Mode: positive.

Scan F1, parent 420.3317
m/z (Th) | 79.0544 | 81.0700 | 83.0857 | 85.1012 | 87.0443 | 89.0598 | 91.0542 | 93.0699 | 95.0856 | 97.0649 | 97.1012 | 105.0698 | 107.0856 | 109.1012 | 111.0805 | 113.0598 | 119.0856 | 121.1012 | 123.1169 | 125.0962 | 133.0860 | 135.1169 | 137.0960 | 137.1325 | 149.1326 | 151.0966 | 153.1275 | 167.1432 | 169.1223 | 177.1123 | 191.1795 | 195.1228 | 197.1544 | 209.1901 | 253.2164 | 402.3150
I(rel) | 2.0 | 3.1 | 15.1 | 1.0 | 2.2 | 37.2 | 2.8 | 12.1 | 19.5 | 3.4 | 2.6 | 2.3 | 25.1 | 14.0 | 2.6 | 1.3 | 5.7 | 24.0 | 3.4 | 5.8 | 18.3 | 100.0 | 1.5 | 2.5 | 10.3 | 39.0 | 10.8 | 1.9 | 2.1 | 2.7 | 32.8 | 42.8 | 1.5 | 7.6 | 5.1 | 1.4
ann | - | - | C6H11+ | - | - | - | - | C7H9+ | C7H11+ | - | - | - | C8H11+ | C8H13+ | - | - | C9H11+ | C9H13+ | - | C8H13O+ | - | C10H15+ | - | - | C11H17+ | C6H15O4+ | C10H17O+ | - | - | - | C14H23+ | C8H19O5+ | - | C14H25O+ | - | -
Interpretation: Likely formula C22H42O6 ([M+NH4]+, ion C22H46NO6+). Observed at 9.9 min.

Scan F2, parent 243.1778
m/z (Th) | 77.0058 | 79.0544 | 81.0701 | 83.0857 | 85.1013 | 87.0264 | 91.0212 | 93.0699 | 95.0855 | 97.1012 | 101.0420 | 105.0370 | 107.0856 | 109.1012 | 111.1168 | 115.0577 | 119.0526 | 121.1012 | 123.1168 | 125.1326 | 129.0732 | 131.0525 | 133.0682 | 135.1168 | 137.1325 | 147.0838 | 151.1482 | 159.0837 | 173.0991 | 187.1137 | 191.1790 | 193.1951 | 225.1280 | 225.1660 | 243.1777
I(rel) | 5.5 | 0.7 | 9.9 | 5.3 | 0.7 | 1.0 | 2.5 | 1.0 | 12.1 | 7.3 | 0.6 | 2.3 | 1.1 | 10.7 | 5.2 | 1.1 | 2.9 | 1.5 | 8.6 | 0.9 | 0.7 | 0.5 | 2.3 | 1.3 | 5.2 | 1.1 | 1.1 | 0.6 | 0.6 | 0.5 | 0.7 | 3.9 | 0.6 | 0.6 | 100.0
ann | C2H5OS+ | C6H7+ | C6H9+ | C6H11+ | C6H13+ | C4H7S+ | C3H7OS+ | C7H9+ | C7H11+ | C7H13+ | C5H9S+ | C4H9OS+ | C8H11+ | C8H13+ | C8H15+ | C6H11S+ | C5H11OS+ | C9H13+ | C9H15+ | C9H17+ | C7H13S+ | C6H11OS+ | C6H13OS+ | C10H15+ | C10H17+ | C7H15OS+ loss of C7H12 | C11H19+ loss of C3H8OS | C8H15OS+ loss of C6H12 | C9H17OS+ loss of C5H10 | - | C14H23+ loss of H4OS | C14H25+ loss of H2OS | - | - | precursor
Interpretation: Composition C14H27OS+; not identified further. Observed at 9.9 min.

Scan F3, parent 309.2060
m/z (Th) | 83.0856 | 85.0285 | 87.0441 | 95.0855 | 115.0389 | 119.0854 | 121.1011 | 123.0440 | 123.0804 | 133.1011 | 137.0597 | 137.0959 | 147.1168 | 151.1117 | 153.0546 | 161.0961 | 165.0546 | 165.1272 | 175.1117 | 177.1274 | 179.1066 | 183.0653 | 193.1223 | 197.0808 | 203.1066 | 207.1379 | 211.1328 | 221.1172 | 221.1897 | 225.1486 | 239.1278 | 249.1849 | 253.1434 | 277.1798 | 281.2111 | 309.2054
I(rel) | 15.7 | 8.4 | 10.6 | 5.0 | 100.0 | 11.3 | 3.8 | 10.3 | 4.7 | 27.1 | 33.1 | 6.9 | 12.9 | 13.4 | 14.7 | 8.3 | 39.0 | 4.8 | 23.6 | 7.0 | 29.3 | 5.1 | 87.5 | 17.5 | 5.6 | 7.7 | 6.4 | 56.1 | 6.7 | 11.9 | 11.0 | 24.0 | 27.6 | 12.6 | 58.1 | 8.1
ann | C6H11+ | C4H5O2+ | C4H7O2+ | C7H11+ | C5H7O3+ | C9H11+ | - | C7H7O2+ | C8H11O+ | C10H13+ | C8H9O2+ | C9H13O+ | C11H15+ | C10H15O+ | C8H9O3+ | C11H13O+ | C9H9O3+ | C11H17O+ | C12H15O+ | C12H17O+ | C11H15O2+ | C9H11O4+ | C12H17O2+ | C10H13O4+ | - | C13H19O2+ | C12H19O3+ loss of C6H10O | C13H17O3+ loss of C5H12O | C15H25O+ loss of C3H4O3 | C13H21O3+ loss of C5H8O | C13H19O4+ loss of C5H10 | C16H25O2+ loss of C2H4O2 | C14H21O4+ loss of C4H8 | C17H25O3+ loss of CH4O | C17H29O3+ loss of CO | precursor
Interpretation: Composition C18H29O4+; not identified further. Observed at 9.9 min.

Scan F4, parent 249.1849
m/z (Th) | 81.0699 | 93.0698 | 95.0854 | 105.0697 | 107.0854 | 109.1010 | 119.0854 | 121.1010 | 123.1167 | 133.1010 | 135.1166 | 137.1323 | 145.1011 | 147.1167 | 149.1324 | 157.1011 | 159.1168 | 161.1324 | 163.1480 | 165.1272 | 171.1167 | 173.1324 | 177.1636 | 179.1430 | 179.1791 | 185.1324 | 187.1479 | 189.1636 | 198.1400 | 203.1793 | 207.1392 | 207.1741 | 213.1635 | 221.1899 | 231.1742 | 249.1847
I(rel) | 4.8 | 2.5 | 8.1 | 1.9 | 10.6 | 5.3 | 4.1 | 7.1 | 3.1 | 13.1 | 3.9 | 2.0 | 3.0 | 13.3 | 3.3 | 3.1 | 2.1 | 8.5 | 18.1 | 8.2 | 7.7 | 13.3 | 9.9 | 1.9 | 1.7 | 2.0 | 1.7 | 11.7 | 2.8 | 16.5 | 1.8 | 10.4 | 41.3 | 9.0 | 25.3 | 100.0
ann | C6H9+ | C7H9+ | C7H11+ | C8H9+ | C8H11+ | C8H13+ | C9H11+ | C9H13+ | C9H15+ | C10H13+ | C10H15+ | C10H17+ | C11H13+ | C11H15+ | C11H17+ | - | C12H15+ loss of C4H10O2 | C12H17+ loss of C4H8O2 | C12H19+ loss of C4H6O2 | C11H17O+ loss of C5H8O | C13H15+ loss of C3H10O2 | C13H17+ loss of C3H8O2 | C13H21+ loss of C3H4O2 | C12H19O+ loss of C4H6O | C13H23+ loss of C3H2O2 | C14H17+ loss of C2H8O2 | C14H19+ loss of C2H6O2 | C14H21+ loss of C2H4O2 | - | C15H23+ loss of CH2O2 | - | C14H23O+ loss of C2H2O | C16H21+ loss of 2 H2O | C15H25O+ loss of CO | C16H23O+ loss of H2O | precursor
Interpretation: Composition C16H25O2+; not identified further. Observed at 10.0 min.

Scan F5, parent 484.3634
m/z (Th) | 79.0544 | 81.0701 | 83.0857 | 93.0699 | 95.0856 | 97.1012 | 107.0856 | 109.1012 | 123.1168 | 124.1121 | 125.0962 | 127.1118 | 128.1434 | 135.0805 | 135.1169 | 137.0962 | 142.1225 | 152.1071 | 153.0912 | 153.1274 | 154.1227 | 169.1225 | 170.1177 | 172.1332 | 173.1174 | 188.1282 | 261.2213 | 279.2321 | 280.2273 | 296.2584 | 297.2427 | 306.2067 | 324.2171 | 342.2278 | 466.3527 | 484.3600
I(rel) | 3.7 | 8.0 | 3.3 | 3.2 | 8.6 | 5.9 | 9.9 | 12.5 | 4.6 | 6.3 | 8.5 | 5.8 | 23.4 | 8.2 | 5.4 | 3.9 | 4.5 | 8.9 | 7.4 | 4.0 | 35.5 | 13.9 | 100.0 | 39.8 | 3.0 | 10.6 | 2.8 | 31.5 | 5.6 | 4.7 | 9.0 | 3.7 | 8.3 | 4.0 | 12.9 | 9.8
ann | - | C6H9+ | - | - | C7H11+ | C7H13+ | C8H11+ | C8H13+ | C9H15+ | C8H14N+ | C8H13O+ | C8H15O+ | C8H18N+ | C9H11O+ | C10H15+ | - | C8H16NO+ | C9H14NO+ | C9H13O2+ | C10H17O+ | C9H16NO+ | C10H17O2+ | C9H16NO2+ | C9H18NO2+ | - | C9H18NO3+ | - | C18H31O2+ | C17H30NO2+ | C18H34NO2+ | C18H33O3+ | - | C18H30NO4+ | C18H32NO5+ | C27H48NO5+ loss of H2O | precursor
Interpretation: Likely formula C27H49NO6 ([M+H]+, ion C27H50NO6+). Observed at 10.0 min.

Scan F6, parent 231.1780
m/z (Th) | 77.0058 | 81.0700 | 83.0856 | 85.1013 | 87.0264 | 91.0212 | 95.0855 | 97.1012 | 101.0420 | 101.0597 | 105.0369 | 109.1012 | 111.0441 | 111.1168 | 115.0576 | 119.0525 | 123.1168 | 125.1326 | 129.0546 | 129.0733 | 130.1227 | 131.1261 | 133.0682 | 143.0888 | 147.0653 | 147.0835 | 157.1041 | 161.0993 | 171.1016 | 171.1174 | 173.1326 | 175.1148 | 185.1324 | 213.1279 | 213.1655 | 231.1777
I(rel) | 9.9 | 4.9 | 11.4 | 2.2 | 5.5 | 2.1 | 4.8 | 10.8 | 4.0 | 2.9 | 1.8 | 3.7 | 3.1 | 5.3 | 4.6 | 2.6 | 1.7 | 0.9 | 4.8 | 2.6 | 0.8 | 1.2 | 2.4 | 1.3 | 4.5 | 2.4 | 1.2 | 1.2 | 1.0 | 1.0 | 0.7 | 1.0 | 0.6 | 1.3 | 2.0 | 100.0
ann | C2H5OS+ | C6H9+ | C6H11+ | C6H13+ | C4H7S+ | C3H7OS+ | C7H11+ | C7H13+ | C5H9S+ | - | C4H9OS+ | C8H13+ | - | C8H15+ | C6H11S+ | C5H11OS+ | C9H15+ | C9H17+ | - | C7H13S+ | - | - | C6H13OS+ loss of C7H14 | C8H15S+ loss of C5H12O | - | C7H15OS+ loss of C6H12 | C9H17S+ loss of C4H10O | C8H17OS+ loss of C5H10 | - | - | - | C9H19OS+ loss of C4H8 | - | - | - | precursor
Interpretation: Likely formula C13H26OS ([M+H]+, ion C13H27OS+). Observed at 10.0 min.

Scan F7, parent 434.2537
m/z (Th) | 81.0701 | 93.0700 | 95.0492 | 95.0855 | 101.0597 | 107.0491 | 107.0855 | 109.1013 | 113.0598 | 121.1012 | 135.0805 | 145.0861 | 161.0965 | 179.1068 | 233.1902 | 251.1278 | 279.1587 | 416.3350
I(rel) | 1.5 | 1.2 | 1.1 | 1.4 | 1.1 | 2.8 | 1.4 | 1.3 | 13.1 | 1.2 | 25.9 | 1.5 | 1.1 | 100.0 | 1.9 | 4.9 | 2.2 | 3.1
ann | - | - | - | - | - | - | - | - | C6H9O2+ | - | C9H11O+ | - | - | C11H15O2+ | - | C14H19O4+ | - | -
Interpretation: Likely formula C24H32O6 ([M+NH4]+, ion C24H36NO6+). Class: Benzene and substituted derivatives. Observed at 10.0 min.

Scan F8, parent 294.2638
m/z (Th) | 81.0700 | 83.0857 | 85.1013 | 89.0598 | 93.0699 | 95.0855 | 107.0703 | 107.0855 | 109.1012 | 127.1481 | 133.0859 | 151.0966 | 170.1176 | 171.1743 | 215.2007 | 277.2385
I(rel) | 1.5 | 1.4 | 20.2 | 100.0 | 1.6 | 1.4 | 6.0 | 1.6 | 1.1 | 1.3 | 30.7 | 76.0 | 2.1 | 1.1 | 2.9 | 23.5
ann | - | - | C6H13+ | - | - | - | C4H11O3+ | - | - | - | - | C6H15O4+ | - | - | - | C15H33O4+ loss of NH3
Interpretation: Likely formula C15H32O4 ([M+NH4]+, ion C15H36NO4+). Class: Organooxygen compounds. Observed at 10.1 min.
Structure candidates for C15H32O4 [M+NH4]+, most likely first: 0.45 2-[2-(2-nonoxyethoxy)ethoxy]ethanol, CCCCCCCCCOCCOCCOCCO; 0.04 2-[2-[2-(7-methyloctoxy)ethoxy]ethoxy]ethanol, CC(C)CCCCCCOCCOCCOCCO; 0.51 not listed

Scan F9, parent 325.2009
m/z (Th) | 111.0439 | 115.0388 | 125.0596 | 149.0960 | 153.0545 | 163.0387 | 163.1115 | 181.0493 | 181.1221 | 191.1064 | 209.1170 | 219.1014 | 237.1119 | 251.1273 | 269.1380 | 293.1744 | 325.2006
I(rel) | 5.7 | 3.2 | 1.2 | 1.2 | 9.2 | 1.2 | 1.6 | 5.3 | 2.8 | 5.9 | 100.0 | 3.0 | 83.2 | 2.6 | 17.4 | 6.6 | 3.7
ann | C6H7O2+ | - | - | - | C8H9O3+ | - | - | C9H9O4+ | - | C12H15O2+ | C12H17O3+ | - | C13H17O4+ loss of C5H12O | - | C14H21O5+ loss of C4H8 | C17H25O4+ loss of CH4O | precursor
Interpretation: Tentative composition C18H29O5+. Observed at 10.2 min.

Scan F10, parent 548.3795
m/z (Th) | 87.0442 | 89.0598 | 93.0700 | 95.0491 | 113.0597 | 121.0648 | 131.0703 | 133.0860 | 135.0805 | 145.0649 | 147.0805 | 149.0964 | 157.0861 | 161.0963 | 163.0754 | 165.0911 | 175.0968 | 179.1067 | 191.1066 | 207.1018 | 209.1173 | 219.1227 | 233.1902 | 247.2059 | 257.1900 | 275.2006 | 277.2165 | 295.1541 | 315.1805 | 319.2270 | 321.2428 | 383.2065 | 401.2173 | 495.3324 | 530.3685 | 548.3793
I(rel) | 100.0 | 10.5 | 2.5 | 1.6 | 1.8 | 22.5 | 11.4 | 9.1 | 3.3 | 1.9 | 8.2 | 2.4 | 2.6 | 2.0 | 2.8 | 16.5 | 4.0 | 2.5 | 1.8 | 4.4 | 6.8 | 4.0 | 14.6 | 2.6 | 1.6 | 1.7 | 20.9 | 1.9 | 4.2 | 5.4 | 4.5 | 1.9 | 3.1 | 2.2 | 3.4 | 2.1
ann | C4H7O2+ | C4H9O2+ | - | - | - | C8H9O+ | C6H11O3+ | C6H13O3+ | - | - | C10H11O+ | - | - | - | - | C10H13O2+ | C8H15O4+ | - | - | C12H15O3+ | C12H17O3+ | - | C16H25O+ | - | - | - | C18H29O2+ | - | C16H27O6+ | - | - | - | - | - | - | precursor
Interpretation: Likely formula C28H50O9 ([M+NH4]+, ion C28H54NO9+). Observed at 10.2 min.

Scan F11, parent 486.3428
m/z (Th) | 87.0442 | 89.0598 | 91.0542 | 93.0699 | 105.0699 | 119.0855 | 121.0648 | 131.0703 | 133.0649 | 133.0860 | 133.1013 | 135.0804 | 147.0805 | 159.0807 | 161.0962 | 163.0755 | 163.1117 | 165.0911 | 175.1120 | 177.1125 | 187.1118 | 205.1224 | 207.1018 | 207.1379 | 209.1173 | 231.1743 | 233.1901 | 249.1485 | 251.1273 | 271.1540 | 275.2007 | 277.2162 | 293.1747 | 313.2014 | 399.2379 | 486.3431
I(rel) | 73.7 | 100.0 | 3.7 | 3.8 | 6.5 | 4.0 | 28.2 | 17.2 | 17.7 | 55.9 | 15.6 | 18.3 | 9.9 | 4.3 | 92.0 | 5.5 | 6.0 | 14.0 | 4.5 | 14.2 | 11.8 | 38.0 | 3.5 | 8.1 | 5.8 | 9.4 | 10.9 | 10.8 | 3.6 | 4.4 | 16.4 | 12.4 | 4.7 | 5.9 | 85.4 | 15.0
ann | C4H7O2+ | - | - | - | C8H9+ | - | C8H9O+ | C6H11O3+ | C9H9O+ | - | C10H13+ | C9H11O+ | C10H11O+ | C11H11O+ | C11H13O+ | C10H11O2+ | C11H15O+ | C10H13O2+ | C12H15O+ | - | C13H15O+ | C13H17O2+ | - | C13H19O2+ | C12H17O3+ | C16H23O+ | C16H25O+ | C15H21O3+ | - | C14H23O5+ | - | C18H29O2+ | - | C17H29O5+ | C21H35O7+ loss of C5H13N | precursor
Interpretation: Likely formula C26H44O7 ([M+NH4]+, ion C26H48NO7+). Observed at 10.3 min.

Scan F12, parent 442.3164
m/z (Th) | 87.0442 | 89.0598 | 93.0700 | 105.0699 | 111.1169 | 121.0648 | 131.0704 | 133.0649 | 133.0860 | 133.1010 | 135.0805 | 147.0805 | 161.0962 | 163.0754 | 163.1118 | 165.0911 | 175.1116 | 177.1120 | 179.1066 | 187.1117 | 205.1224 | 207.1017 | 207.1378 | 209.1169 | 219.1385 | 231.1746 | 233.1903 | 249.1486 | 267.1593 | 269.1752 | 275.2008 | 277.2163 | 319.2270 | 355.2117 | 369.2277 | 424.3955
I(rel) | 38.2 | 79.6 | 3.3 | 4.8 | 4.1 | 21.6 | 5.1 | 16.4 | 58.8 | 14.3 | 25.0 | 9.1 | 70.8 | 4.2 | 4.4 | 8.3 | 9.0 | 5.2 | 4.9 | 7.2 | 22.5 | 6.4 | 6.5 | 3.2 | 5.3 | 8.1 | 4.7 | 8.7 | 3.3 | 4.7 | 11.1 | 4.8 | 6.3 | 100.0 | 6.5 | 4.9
ann | C4H7O2+ | - | - | C8H9+ | C8H15+ | C8H9O+ | C6H11O3+ | C9H9O+ | - | C10H13+ | C9H11O+ | C10H11O+ | C11H13O+ | C10H11O2+ | C11H15O+ | C10H13O2+ | C12H15O+ | - | C11H15O2+ | C13H15O+ | C13H17O2+ | C12H15O3+ | C13H19O2+ | - | C14H19O2+ | C16H23O+ | C16H25O+ | - | - | C15H25O4+ | - | C18H29O2+ | - | C19H31O6+ loss of C5H13N | C20H33O6+ loss of C4H11N | -
Interpretation: Likely formula C24H40O6 ([M+NH4]+, ion C24H44NO6+). Observed at 10.3 min.

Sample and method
Source given for the study: environmental samples
Acquired on: Q Exactive
Study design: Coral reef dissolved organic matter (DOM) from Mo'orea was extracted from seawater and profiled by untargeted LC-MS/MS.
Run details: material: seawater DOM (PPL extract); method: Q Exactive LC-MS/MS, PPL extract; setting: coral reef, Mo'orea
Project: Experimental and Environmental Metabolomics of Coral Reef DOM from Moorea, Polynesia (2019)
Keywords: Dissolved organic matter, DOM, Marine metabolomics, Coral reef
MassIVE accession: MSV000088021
